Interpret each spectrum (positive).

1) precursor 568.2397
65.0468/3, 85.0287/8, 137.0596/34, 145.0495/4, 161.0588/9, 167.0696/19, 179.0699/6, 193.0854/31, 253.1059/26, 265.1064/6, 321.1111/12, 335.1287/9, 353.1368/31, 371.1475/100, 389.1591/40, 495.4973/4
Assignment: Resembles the [M+NH4]+ spectrum of Styraxlignolide f (COc1ccc(CC2C(=O)OCC2Cc2ccc(OC3OC(CO)C(O)C(O)C3O)c(OC)c2)cc1OC, m/z 552.2439); the precursor differs by +O. 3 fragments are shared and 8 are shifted. Likely C27H34O12, observed as [M+NH4]+. Treat the relationship as a lead only. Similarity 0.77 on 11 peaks. Observed at 5.0 min.
Peaks:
  85.0287 = C4H5O2+
  137.0596 = C8H9O2+
  161.0588 = C10H9O2+
  167.0696 = C9H11O3+
  179.0699 = C10H11O3+
  193.0854 = C11H13O3+
  253.1059 = C13H17O5+
  371.1475 = C21H23O6+
  389.1591 = C21H25O7+

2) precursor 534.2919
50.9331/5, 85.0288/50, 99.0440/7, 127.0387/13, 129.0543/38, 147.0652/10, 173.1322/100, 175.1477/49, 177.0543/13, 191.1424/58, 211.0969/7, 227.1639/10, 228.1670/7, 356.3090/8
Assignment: Ion C25H44NO11+, likely [M+NH4]+ of C25H40O11; structure open. Observed at 4.7 min.
Peaks:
  85.0288 = C4H5O2+
  99.0440 = C5H7O2+
  127.0387 = C6H7O3+
  129.0543 = C6H9O3+
  147.0652 = C6H11O4+
  173.1322 = C13H17+
  175.1477 = C13H19+
  177.0543 = C10H9O3+
  191.1424 = C13H19O+
  211.0969 = C11H15O4+
  227.1639 = C13H23O3+

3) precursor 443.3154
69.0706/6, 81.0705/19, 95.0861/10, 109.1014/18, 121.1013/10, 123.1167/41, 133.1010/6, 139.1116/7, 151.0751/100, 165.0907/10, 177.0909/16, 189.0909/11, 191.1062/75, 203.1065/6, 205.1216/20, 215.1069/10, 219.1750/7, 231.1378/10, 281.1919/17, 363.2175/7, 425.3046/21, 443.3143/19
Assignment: Composition C28H43O4+; not identified further. Observed at 5.2 min.
Peaks:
  69.0706 = C5H9+
  81.0705 = C6H9+
  95.0861 = C7H11+
  109.1014 = C8H13+
  121.1013 = C9H13+
  123.1167 = C9H15+
  133.1010 = C10H13+
  139.1116 = C9H15O+
  151.0751 = C9H11O2+
  165.0907 = C10H13O2+
  177.0909 = C11H13O2+
  189.0909 = C12H13O2+
  191.1062 = C12H15O2+
  203.1065 = C13H15O2+
  205.1216 = C13H17O2+
  215.1069 = C14H15O2+
  219.1750 = C15H23O+
  231.1378 = C15H19O2+
  425.3046 = C28H41O3+ (loss of H2O)
  443.3143 = C28H43O4+ precursor

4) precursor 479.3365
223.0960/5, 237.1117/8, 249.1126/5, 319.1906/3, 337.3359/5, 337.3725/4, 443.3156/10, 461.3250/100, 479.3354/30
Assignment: Ion C28H47O6+, likely [M+H]+ of C28H46O6; structure open. Observed at 6.6 min.
Peaks:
  223.0960 = C12H15O4+
  237.1117 = C13H17O4+
  249.1126 = C14H17O4+
  443.3156 = C28H43O4+ (loss of 2 H2O)
  461.3250 = C28H45O5+ (loss of H2O)
  479.3354 = C28H47O6+ precursor

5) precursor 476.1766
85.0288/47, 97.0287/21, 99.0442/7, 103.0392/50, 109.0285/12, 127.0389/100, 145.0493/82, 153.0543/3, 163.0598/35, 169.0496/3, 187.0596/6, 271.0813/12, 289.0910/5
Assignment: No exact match. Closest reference: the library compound, COC(=O)c1ccccc1OC1OC(CO)C(O)C(O)C1OC1OC(C)C(O)C(O)C1O ([M+NH4]+ 478.1919), shifted by -2.0157 (-H2). 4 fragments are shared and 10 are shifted. Formula C20H26O12, [M+NH4]+. Treat the relationship as a lead only. Observed at 4.8 min.
Peaks:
  85.0288 = C4H5O2+
  97.0287 = C5H5O2+
  103.0392 = C4H7O3+
  109.0285 = C6H5O2+
  127.0389 = C6H7O3+
  145.0493 = C6H9O4+
  153.0543 = C8H9O3+
  163.0598 = C6H11O5+
  271.0813 = C12H15O7+

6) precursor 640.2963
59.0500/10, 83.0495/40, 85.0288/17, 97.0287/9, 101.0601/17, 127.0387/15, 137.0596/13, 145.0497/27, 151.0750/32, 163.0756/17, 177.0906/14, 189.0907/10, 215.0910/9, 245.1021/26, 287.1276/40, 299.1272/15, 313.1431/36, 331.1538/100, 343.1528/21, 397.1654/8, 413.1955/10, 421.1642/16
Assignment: Ion C31H46NO13+, likely [M+NH4]+ of C31H42O13; structure open. Likely class: 2-arylbenzofuran flavonoids. Observed at 4.9 min.
Peaks:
  59.0500 = C3H7O+
  83.0495 = C5H7O+
  85.0288 = C4H5O2+
  97.0287 = C5H5O2+
  101.0601 = C5H9O2+
  127.0387 = C6H7O3+
  137.0596 = C8H9O2+
  145.0497 = C6H9O4+
  151.0750 = C9H11O2+
  163.0756 = C10H11O2+
  177.0906 = C11H13O2+
  189.0907 = C12H13O2+
  215.0910 = C10H15O5+
  245.1021 = C11H17O6+
  287.1276 = C17H19O4+
  299.1272 = C18H19O4+
  313.1431 = C19H21O4+
  331.1538 = C19H23O5+
  343.1528 = C20H23O5+
  413.1955 = C24H29O6+

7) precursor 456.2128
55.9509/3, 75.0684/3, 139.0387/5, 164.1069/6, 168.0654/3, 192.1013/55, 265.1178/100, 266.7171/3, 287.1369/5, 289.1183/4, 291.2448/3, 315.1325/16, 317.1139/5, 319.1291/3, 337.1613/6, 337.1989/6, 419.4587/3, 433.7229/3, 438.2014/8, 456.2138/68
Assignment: Composition C24H30N3O6+; not identified further. Observed at 4.9 min.
Peaks:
  139.0387 = C7H7O3+
  164.1069 = C10H14NO+
  192.1013 = C11H14NO2+
  265.1178 = C13H17N2O4+
  289.1183 = C15H17N2O4+
  315.1325 = C17H19N2O4+
  317.1139 = C16H17N2O5+
  438.2014 = C24H28N3O5+ (loss of H2O)
  456.2138 = C24H30N3O6+ precursor

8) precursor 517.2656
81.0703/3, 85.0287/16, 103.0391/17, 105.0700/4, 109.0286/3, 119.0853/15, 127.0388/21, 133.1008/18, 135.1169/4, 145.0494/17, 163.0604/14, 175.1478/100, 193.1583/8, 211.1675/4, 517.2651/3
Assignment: Composition C25H41O11+; not identified further. Observed at 4.9 min.
Peaks:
  85.0287 = C4H5O2+
  103.0391 = C4H7O3+
  119.0853 = C9H11+
  127.0388 = C6H7O3+
  133.1008 = C10H13+
  145.0494 = C6H9O4+
  163.0604 = C6H11O5+
  175.1478 = C13H19+
  193.1583 = C13H21O+
  517.2651 = C25H41O11+ precursor

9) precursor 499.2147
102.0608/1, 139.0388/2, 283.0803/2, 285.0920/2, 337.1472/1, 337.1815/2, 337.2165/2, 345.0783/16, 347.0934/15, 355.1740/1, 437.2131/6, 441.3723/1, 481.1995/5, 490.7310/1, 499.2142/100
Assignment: Ion C22H36NaO11+, likely [M+Na]+ of C22H36O11; structure open. Observed at 4.7 min.
Peaks:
  139.0388 = C7H7O3+
  345.0783 = C12H18NaO10+
  347.0934 = C12H20NaO10+
  437.2131 = C21H34NaO8+ (loss of CH2O3)
  499.2142 = C22H36NaO11+ precursor
Candidates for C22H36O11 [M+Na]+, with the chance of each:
  0.14 C=CC(C)(CCC=C(C)CO)OC1OC(COC(=O)CC(C)(O)CC(=O)O)C(O)C(O)C1O (in silico)
  0.86 something else

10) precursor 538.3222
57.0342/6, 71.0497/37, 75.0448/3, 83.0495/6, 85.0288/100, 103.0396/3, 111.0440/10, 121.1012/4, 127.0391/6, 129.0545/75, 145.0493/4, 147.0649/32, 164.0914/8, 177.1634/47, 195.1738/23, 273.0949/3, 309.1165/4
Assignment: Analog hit: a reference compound | CC(O)C=CC1C(C)CC(OC2OC(COC3OCC(O)(CO)C3O)C(O)C(O)C2O)CC1(C)C | [M+NH4]+ | delta +14.0157 | +CH2. (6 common, 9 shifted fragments) That gives C25H44O11 ([M+NH4]+). The link is tentative. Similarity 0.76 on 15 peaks. Observed at 4.7 min.
Peaks:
  57.0342 = C3H5O+
  71.0497 = C4H7O+
  83.0495 = C5H7O+
  85.0288 = C4H5O2+
  111.0440 = C6H7O2+
  121.1012 = C9H13+
  127.0391 = C6H7O3+
  129.0545 = C6H9O3+
  145.0493 = C6H9O4+
  147.0649 = C6H11O4+
  164.0914 = C6H14NO4+
  177.1634 = C13H21+
  195.1738 = C13H23O+
  309.1165 = C12H21O9+

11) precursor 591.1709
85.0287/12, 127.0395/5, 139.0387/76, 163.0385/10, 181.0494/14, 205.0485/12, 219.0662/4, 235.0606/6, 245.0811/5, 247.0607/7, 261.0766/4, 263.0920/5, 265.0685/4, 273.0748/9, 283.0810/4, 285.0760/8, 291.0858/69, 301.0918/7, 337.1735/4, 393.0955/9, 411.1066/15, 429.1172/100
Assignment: Ion C28H31O14+, likely [M+H]+ of C28H30O14; structure open. Likely class: Flavonoids. Observed at 4.7 min.
Peaks:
  85.0287 = C4H5O2+
  127.0395 = C6H7O3+
  139.0387 = C7H7O3+
  163.0385 = C9H7O3+
  181.0494 = C9H9O4+
  205.0485 = C11H9O4+
  219.0662 = C12H11O4+
  235.0606 = C12H11O5+
  245.0811 = C14H13O4+
  247.0607 = C13H11O5+
  261.0766 = C14H13O5+
  263.0920 = C14H15O5+
  273.0748 = C15H13O5+
  283.0810 = C13H15O7+
  285.0760 = C16H13O5+
  291.0858 = C15H15O6+
  301.0918 = C13H17O8+
  393.0955 = C22H17O7+
  411.1066 = C22H19O8+
  429.1172 = C22H21O9+

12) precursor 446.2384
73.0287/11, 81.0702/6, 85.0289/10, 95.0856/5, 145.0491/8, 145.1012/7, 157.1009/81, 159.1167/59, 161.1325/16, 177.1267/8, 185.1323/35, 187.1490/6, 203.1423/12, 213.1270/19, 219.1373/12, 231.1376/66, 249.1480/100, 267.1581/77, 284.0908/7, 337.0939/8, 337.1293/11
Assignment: Ion C21H36NO9+, likely [M+NH4]+ of C21H32O9; structure open. Likely class: Prenol lipids. Observed at 4.7 min.
Peaks:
  73.0287 = C3H5O2+
  81.0702 = C6H9+
  85.0289 = C4H5O2+
  95.0856 = C7H11+
  145.0491 = C6H9O4+
  145.1012 = C11H13+
  157.1009 = C12H13+
  159.1167 = C12H15+
  161.1325 = C12H17+
  177.1267 = C12H17O+
  185.1323 = C14H17+
  187.1490 = C14H19+
  203.1423 = C14H19O+
  213.1270 = C15H17O+
  219.1373 = C14H19O2+
  231.1376 = C15H19O2+
  249.1480 = C15H21O3+
  267.1581 = C15H23O4+

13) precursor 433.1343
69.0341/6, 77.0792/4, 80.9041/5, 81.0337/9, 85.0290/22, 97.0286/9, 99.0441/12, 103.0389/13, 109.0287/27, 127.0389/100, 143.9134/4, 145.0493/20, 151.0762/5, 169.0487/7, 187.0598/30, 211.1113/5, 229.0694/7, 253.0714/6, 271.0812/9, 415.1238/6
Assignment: Ion C18H25O12+, likely [M+H]+ of C18H24O12; structure open. Observed at 5.2 min.
Peaks:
  69.0341 = C4H5O+
  81.0337 = C5H5O+
  85.0290 = C4H5O2+
  97.0286 = C5H5O2+
  99.0441 = C5H7O2+
  103.0389 = C4H7O3+
  109.0287 = C6H5O2+
  127.0389 = C6H7O3+
  145.0493 = C6H9O4+
  151.0762 = C9H11O2+
  169.0487 = C8H9O4+
  187.0598 = C8H11O5+
  211.1113 = C15H15O+
  229.0694 = C10H13O6+
  253.0714 = C12H13O6+
  271.0812 = C12H15O7+
  415.1238 = C18H23O11+ (loss of H2O)
Candidates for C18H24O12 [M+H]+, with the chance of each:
  0.30 Licoagroside B, Cc1occc(=O)c1OC1OC(COC(=O)CC(C)(O)CC(=O)O)C(O)C(O)C1O
  0.70 something else

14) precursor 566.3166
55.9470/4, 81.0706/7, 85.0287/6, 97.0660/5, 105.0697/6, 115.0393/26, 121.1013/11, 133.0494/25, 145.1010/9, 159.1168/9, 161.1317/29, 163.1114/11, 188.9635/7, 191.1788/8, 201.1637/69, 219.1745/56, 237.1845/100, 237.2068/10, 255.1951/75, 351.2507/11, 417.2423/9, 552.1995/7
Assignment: Ion C26H48NO12+, likely [M+NH4]+ of C26H44O12; structure open. Observed at 5.2 min.
Peaks:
  81.0706 = C6H9+
  85.0287 = C4H5O2+
  105.0697 = C8H9+
  115.0393 = C5H7O3+
  121.1013 = C9H13+
  133.0494 = C5H9O4+
  145.1010 = C11H13+
  159.1168 = C12H15+
  161.1317 = C12H17+
  163.1114 = C11H15O+
  191.1788 = C14H23+
  201.1637 = C15H21+
  219.1745 = C15H23O+
  237.1845 = C15H25O2+
  255.1951 = C15H27O3+
  351.2507 = C21H35O4+
Candidates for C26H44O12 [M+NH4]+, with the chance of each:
  0.19 CC1CCC2(O)C(C)CCC(C(C)(C)OC3OC(COC4OC(CO)C(O)C4O)C(O)C(O)C3O)C2C1=O
  0.81 something else

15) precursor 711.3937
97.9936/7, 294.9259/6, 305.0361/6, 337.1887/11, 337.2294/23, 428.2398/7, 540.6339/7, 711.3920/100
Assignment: Unassigned. Observed at 5.6 min.

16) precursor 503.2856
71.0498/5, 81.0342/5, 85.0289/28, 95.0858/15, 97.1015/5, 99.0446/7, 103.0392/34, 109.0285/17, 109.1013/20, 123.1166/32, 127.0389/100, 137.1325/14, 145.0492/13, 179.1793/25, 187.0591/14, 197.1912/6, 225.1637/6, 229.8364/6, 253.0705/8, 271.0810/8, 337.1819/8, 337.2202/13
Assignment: Composition C25H43O10+; not identified further. Observed at 5.0 min.
Peaks:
  71.0498 = C4H7O+
  81.0342 = C5H5O+
  85.0289 = C4H5O2+
  95.0858 = C7H11+
  97.1015 = C7H13+
  99.0446 = C5H7O2+
  103.0392 = C4H7O3+
  109.0285 = C6H5O2+
  109.1013 = C8H13+
  123.1166 = C9H15+
  127.0389 = C6H7O3+
  137.1325 = C10H17+
  145.0492 = C6H9O4+
  179.1793 = C13H23+
  187.0591 = C8H11O5+
  197.1912 = C13H25O+
  225.1637 = C17H21+
  253.0705 = C12H13O6+
  271.0810 = C12H15O7+
  337.2202 = C16H33O7+

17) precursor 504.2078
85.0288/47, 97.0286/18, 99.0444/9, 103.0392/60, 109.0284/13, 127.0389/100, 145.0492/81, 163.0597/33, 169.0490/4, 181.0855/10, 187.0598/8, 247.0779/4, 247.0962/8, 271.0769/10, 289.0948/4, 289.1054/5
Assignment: Ion C22H34NO12+, likely [M+NH4]+ of C22H30O12; structure open. Likely class: Saccharolipids. Observed at 5.1 min.
Peaks:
  85.0288 = C4H5O2+
  97.0286 = C5H5O2+
  99.0444 = C5H7O2+
  103.0392 = C4H7O3+
  109.0284 = C6H5O2+
  127.0389 = C6H7O3+
  145.0492 = C6H9O4+
  163.0597 = C6H11O5+
  169.0490 = C8H9O4+
  181.0855 = C10H13O3+
  187.0598 = C8H11O5+
  247.0962 = C14H15O4+
  271.0769 = C19H11O2+

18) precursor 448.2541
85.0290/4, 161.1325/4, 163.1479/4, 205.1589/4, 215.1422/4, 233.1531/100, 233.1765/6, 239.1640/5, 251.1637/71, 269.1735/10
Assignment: Ion C21H38NO9+, likely [M+NH4]+ of C21H34O9; structure open. Observed at 4.9 min.
Peaks:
  85.0290 = C4H5O2+
  205.1589 = C14H21O+
  233.1531 = C15H21O2+
  239.1640 = C14H23O3+
  251.1637 = C15H23O3+
  269.1735 = C15H25O4+

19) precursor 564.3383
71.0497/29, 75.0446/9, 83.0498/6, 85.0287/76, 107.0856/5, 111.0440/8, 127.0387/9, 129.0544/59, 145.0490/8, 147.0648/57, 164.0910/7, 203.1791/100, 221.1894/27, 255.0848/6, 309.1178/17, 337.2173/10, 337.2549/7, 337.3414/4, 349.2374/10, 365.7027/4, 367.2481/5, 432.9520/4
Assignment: Ion C27H50NO11+, likely [M+NH4]+ of C27H46O11; structure open. Observed at 5.5 min.
Peaks:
  71.0497 = C4H7O+
  75.0446 = C3H7O2+
  83.0498 = C5H7O+
  85.0287 = C4H5O2+
  107.0856 = C8H11+
  111.0440 = C6H7O2+
  127.0387 = C6H7O3+
  129.0544 = C6H9O3+
  145.0490 = C6H9O4+
  147.0648 = C6H11O4+
  164.0910 = C6H14NO4+
  203.1791 = C15H23+
  221.1894 = C15H25O+
  255.0848 = C12H15O6+
  309.1178 = C12H21O9+
  367.2481 = C21H35O5+

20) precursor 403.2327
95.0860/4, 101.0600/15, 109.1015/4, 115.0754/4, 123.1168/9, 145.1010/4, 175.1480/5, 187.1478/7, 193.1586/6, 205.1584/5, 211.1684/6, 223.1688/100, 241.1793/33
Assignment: Ion C20H35O8+, likely [M+H]+ of C20H34O8; structure open. Observed at 4.9 min.
Peaks:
  101.0600 = C5H9O2+
  123.1168 = C9H15+
  175.1480 = C13H19+
  187.1478 = C14H19+
  193.1586 = C13H21O+
  205.1584 = C14H21O+
  211.1684 = C13H23O2+
  223.1688 = C14H23O2+
  241.1793 = C14H25O3+

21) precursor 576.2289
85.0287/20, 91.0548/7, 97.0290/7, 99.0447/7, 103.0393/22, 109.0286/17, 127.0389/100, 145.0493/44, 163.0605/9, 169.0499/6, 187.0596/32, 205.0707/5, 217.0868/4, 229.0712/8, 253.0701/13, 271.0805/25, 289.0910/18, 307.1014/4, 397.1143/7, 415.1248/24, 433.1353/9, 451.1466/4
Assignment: Ion C25H38NO14+, likely [M+NH4]+ of C25H34O14; structure open. Observed at 5.2 min.
Peaks:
  85.0287 = C4H5O2+
  91.0548 = C7H7+
  97.0290 = C5H5O2+
  99.0447 = C5H7O2+
  103.0393 = C4H7O3+
  109.0286 = C6H5O2+
  127.0389 = C6H7O3+
  145.0493 = C6H9O4+
  163.0605 = C6H11O5+
  169.0499 = C8H9O4+
  187.0596 = C8H11O5+
  205.0707 = C8H13O6+
  229.0712 = C10H13O6+
  253.0701 = C12H13O6+
  271.0805 = C12H15O7+
  289.0910 = C12H17O8+
  397.1143 = C18H21O10+
  415.1248 = C18H23O11+
  433.1353 = C18H25O12+
  451.1466 = C18H27O13+

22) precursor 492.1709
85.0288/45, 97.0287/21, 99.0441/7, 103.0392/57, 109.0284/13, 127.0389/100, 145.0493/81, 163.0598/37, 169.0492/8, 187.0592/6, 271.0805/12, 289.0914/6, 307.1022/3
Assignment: Ion C20H30NO13+, likely [M+NH4]+ of C20H26O13; structure open. Observed at 4.8 min.
Peaks:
  85.0288 = C4H5O2+
  97.0287 = C5H5O2+
  99.0441 = C5H7O2+
  103.0392 = C4H7O3+
  109.0284 = C6H5O2+
  127.0389 = C6H7O3+
  145.0493 = C6H9O4+
  163.0598 = C6H11O5+
  169.0492 = C8H9O4+
  187.0592 = C8H11O5+
  271.0805 = C12H15O7+
  289.0914 = C12H17O8+

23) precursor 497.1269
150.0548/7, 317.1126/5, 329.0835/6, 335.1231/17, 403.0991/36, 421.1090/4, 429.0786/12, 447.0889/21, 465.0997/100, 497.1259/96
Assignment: Ion C20H26NaO13+, likely [M+Na]+ of C20H26O13; structure open. This ion alone may not settle the call. Observed at 4.8 min.
Peaks:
  329.0835 = C12H18NaO9+
  403.0991 = C18H20NaO9+ (loss of C2H6O4)
  465.0997 = C19H22NaO12+ (loss of CH4O)
  497.1259 = C20H26NaO13+ precursor

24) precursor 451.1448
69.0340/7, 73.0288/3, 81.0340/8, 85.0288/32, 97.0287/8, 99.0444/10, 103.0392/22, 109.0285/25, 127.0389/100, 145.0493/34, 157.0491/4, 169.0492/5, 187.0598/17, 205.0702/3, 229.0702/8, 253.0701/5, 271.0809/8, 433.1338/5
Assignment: Composition C18H27O13+; not identified further. Observed at 5.2 min.
Peaks:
  69.0340 = C4H5O+
  81.0340 = C5H5O+
  85.0288 = C4H5O2+
  97.0287 = C5H5O2+
  99.0444 = C5H7O2+
  103.0392 = C4H7O3+
  109.0285 = C6H5O2+
  127.0389 = C6H7O3+
  145.0493 = C6H9O4+
  157.0491 = C7H9O4+
  169.0492 = C8H9O4+
  187.0598 = C8H11O5+
  229.0702 = C10H13O6+
  253.0701 = C12H13O6+
  271.0809 = C12H15O7+
  433.1338 = C18H25O12+ (loss of H2O)

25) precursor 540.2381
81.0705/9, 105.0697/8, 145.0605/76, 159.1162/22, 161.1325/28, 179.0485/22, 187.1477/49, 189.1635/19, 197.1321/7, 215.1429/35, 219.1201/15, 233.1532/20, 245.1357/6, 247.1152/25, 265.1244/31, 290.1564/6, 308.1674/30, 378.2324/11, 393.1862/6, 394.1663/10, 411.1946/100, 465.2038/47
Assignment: Formula C25H37N3O8S, ion [M+H]+. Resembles Inunolide-Glutathione (CC1=CCC2C(CC(C)=CCC1)OC(=O)C2CSCC(NC(=O)CCC(N)C(=O)O)C(=O)NCC(=O)O) but not peak for peak; possibly an isomer. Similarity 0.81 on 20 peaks. Observed at 5.5 min.
Peaks:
  81.0705 = C6H9+
  105.0697 = C8H9+
  145.0605 = C5H9N2O3+
  159.1162 = C12H15+
  161.1325 = C12H17+
  187.1477 = C14H19+
  189.1635 = C14H21+
  197.1321 = C15H17+
  215.1429 = C15H19O+
  219.1201 = C14H19S+
  247.1152 = C15H19OS+
  290.1564 = C17H24NOS+
  308.1674 = C17H26NO2S+
  411.1946 = C20H31N2O5S+
  465.2038 = C23H33N2O6S+ (loss of C2H5NO2)

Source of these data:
Source: Laurus nobilis
Acquired on: Orbitrap Fusion
Material: stem
Setting: botanical garden, adult live plants
Project: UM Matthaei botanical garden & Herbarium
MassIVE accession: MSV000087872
